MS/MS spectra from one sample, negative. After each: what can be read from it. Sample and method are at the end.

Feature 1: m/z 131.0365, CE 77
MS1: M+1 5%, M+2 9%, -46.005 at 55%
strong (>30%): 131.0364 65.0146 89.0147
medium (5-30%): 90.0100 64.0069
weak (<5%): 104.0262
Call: The ion is C6H3N4-. Likely class: Organonitrogen compounds. It comes off at 0.1 min.
Annotated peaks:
  131.0364 C6H3N4- (precursor)
  90.0100 C4N3- (C2H3N lost)
  65.0146 C3HN2- (C3H2N2 lost)
  64.0069 C3N2-•

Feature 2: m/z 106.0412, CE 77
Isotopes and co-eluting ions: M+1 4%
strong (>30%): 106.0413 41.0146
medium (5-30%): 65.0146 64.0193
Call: Ion C5H4N3-, likely [M-H]- of C5H5N3; structure open. It comes off at 0.1 min.
Candidates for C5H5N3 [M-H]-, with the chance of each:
  5-ethynyl-1H-imidazol-2-amine, C#Cc1cnc(N)[nH]1: 0.06
  CC(CC#N)=NC#N (in silico): 0.04
  other: 0.90
Annotated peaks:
  106.0413 C5H4N3- (precursor)
  65.0146 C3HN2- (C2H3N lost)
  64.0193 C4H2N- (CH2N2 lost)

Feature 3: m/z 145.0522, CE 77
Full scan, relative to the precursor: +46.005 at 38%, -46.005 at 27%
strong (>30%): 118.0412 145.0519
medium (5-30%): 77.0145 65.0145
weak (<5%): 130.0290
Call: The ion is C7H5N4-. It comes off at 0.2 min.
Annotated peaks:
  145.0519 C7H5N4- (precursor)
  118.0412 C6H4N3- (HCN lost)
  77.0145 C4HN2- (C3H4N2 lost)
  65.0145 C3HN2- (C4H4N2 lost)

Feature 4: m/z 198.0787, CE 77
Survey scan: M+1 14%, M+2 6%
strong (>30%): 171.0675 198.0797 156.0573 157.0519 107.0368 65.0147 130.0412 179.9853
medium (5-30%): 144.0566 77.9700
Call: Ion C10H8N5-, likely [M-H]- of C10H9N5; structure open. It comes off at 0.2 min.
Annotated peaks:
  198.0797 C10H8N5- (precursor)
  171.0675 C9H7N4- (HCN lost)
  157.0519 C8H5N4- (C2H3N lost)
  156.0573 C9H6N3- (CH2N2 lost)
  144.0566 C8H6N3- (C2H2N2 lost)
  130.0412 C7H4N3- (C3H4N2 lost)
  107.0368 C4H3N4- (C6H5N lost)
  65.0147 C3HN2-

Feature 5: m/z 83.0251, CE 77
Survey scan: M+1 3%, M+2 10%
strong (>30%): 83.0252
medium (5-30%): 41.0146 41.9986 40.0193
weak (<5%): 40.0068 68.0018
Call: The ion is C3H3N2O-. It comes off at 0.5 min.
Annotated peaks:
  83.0252 C3H3N2O- (precursor)
  68.0018 C2N2O-•
  41.9986 CNO- (C2H3N lost)
  40.0193 C2H2N- (HNCO lost)

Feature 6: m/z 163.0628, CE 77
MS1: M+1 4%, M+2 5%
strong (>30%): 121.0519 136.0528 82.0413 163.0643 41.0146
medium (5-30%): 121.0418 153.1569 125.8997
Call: Ion C7H7N4O-, likely [M-H]- of C7H8N4O; structure open. It comes off at 0.4 min.
Candidates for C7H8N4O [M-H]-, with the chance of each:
  2,5-dimethyl-1H-[1,2,4]triazolo[1,5-a]pyrimidin-7-one, Cc1cc(=O)n2[nH]c(C)nc2n1: 0.10
  2-amino-5-methyl-6H-pyrazolo[1,5-a]pyrimidin-7-one, CC1=Nc2cc(N)nn2C(=O)C1: 0.04
  other: 0.86
Annotated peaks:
  163.0643 C7H7N4O- (precursor)
  121.0519 C5H5N4- (C2H2O lost)
  121.0418 C6H5N2O- (CH2N2 lost)
  82.0413 C3H4N3- (C4H3NO lost)

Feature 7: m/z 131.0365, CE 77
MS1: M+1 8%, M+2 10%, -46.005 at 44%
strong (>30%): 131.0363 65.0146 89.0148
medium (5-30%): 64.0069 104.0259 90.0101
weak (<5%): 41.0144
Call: The ion is C6H3N4-. Likely class: Organonitrogen compounds. It comes off at 0.5 min.
Annotated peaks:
  131.0363 C6H3N4- (precursor)
  90.0101 C4N3- (C2H3N lost)
  65.0146 C3HN2- (C3H2N2 lost)
  64.0069 C3N2-•

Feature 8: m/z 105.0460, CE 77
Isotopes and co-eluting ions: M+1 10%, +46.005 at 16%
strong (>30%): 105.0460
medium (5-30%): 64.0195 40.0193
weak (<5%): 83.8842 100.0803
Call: The ion is C6H5N2-. It comes off at 0.2 min.
Annotated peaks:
  105.0460 C6H5N2- (precursor)
  64.0195 C4H2N- (C2H3N lost)
  40.0193 C2H2N- (C4H3N lost)

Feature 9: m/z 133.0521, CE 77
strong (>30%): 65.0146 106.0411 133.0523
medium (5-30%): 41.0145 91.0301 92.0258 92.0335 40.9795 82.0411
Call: The ion is C6H5N4-. It comes off at 0.1 min.
Annotated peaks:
  133.0523 C6H5N4- (precursor)
  106.0411 C5H4N3- (HCN lost)
  92.0258 C4H2N3- (C2H3N lost)
  91.0301 C5H3N2- (CH2N2 lost)
  65.0146 C3HN2- (C3H4N2 lost)

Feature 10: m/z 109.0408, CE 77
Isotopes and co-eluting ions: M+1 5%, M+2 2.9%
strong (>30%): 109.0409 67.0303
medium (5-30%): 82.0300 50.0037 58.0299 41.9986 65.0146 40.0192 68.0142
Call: Ion C5H5N2O-, likely [M-H]- of C5H6N2O; structure open. It comes off at 0.1 min.
Candidates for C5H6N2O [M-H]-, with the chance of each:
  N-[(Z)-2-cyanoethenyl]acetamide, CC(=O)NC=CC#N: 0.31
  N-(1-cyanoethenyl)acetamide, C=C(C#N)NC(C)=O: 0.08
  other: 0.61
Annotated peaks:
  109.0409 C5H5N2O- (precursor)
  82.0300 C4H4NO- (HCN lost)
  68.0142 C3H2NO- (C2H3N lost)
  67.0303 C3H3N2- (C2H2O lost)
  65.0146 C3HN2- (C2H4O lost)
  50.0037 C3N- (C2H5NO lost)
  41.9986 CNO- (C4H5N lost)
  40.0192 C2H2N- (C3H3NO lost)

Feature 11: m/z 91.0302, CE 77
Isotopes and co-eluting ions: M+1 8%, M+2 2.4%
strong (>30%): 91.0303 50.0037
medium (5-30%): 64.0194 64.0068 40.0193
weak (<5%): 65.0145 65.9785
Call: The ion is C5H3N2-. It comes off at 0.1 min.
Annotated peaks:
  91.0303 C5H3N2- (precursor)
  65.0145 C3HN2- (C2H2 lost)
  64.0194 C4H2N- (HCN lost)
  64.0068 C3N2-•
  50.0037 C3N- (C2H3N lost)

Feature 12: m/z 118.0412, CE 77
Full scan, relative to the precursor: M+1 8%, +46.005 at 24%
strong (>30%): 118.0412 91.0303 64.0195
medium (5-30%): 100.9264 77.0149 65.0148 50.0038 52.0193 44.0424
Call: Ion C6H4N3-, likely [M-H]- of C6H5N3; structure open. It comes off at 0.1 min.
Candidates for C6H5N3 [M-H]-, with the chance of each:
  5H-pyrrolo[2,3-b]pyrazine, c1cnc2[nH]ccc2n1: 0.07
  propane-1,1,3-tricarbonitrile, N#CCCC(C#N)C#N: 0.05
  Pyrazolopyrimidine, c1cnc2ccnn2c1: 0.03
  other: 0.85
Annotated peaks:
  118.0412 C6H4N3- (precursor)
  91.0303 C5H3N2- (HCN lost)
  77.0149 C4HN2- (C2H3N lost)
  65.0148 C3HN2- (C3H3N lost)
  64.0195 C4H2N- (C2H2N2 lost)
  52.0193 C3H2N- (C3H2N2 lost)
  50.0038 C3N- (C3H4N2 lost)

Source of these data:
Species: Escherichia coli
Acquired on: Thermo Orbitrap Exploris 240
Material: bacterial cell pellet
Dose: 4x MIC
Strain: clinical isolate
Time: 2 h
Title: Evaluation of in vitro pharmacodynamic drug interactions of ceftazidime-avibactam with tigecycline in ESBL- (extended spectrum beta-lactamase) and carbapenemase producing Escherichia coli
